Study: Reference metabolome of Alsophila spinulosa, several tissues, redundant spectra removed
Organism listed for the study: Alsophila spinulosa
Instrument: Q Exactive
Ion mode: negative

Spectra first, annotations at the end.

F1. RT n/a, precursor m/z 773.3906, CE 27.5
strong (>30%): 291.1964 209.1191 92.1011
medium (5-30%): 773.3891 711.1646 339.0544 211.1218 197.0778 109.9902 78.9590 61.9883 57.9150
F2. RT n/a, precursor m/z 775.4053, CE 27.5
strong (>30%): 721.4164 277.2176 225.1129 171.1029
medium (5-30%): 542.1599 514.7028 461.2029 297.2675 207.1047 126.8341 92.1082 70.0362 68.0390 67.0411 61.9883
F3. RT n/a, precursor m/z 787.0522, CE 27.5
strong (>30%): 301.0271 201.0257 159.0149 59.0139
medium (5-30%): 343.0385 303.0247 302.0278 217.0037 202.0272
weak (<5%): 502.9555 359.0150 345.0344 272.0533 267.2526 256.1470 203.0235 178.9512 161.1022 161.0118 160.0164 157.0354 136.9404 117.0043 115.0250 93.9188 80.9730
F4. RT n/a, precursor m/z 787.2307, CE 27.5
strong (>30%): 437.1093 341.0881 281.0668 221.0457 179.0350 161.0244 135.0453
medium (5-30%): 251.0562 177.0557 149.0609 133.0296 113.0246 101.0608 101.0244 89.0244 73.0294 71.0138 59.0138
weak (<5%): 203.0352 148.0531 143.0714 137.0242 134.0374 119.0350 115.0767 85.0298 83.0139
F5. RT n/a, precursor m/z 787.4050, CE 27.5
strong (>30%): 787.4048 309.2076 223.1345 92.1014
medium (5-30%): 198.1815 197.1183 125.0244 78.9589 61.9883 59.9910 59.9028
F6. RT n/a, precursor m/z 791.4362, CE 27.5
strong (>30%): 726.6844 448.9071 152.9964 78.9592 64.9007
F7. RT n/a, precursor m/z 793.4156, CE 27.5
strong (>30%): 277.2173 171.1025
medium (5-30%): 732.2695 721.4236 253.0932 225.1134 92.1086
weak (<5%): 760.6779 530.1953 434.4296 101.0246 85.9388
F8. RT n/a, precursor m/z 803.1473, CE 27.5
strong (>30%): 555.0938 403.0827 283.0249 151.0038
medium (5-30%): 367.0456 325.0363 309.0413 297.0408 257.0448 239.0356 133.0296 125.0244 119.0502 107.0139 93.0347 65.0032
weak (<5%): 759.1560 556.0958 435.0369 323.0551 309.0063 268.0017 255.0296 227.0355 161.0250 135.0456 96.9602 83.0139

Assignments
F1 (773.3906): Unassigned.
F2 (775.4053): Not annotated.
F3 (787.0522): Not annotated.
F4 (787.2307): Ion formula C34H43O21-; adduct and structure open.
Fragment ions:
59.0138: C2H3O2-
71.0138: C3H3O2-
73.0294: C3H5O2-
89.0244: C3H5O3-
101.0244: C4H5O3-
101.0608: C5H9O2-
113.0246: C5H5O3-
133.0296: C8H5O2-
135.0453: C8H7O2-
149.0609: C9H9O2-
161.0244: C9H5O3-
177.0557: C10H9O3-
179.0350: C9H7O4-
221.0457: C11H9O5-
251.0562: C12H11O6-
281.0668: C13H13O7-
341.0881: C15H17O9-
437.1093: C20H21O11-
F5 (787.4050): No annotation.
F6 (791.4362): No confident match or formula.
F7 (793.4156): Not annotated.
F8 (803.1473): Likely formula C39H32O19 ([M-H]-, ion C39H31O19-). Class: Flavonoids.
Fragment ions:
65.0032: C4HO-
83.0139: C4H3O2-
93.0347: C6H5O-
119.0502: C8H7O-
125.0244: C6H5O3-
133.0296: C8H5O2-
257.0448: C14H9O5-
297.0408: C16H9O6-
309.0413: C17H9O6-
325.0363: C17H9O7-
367.0456: C19H11O8-
403.0827: C23H15O7-
555.0938: C30H19O11-
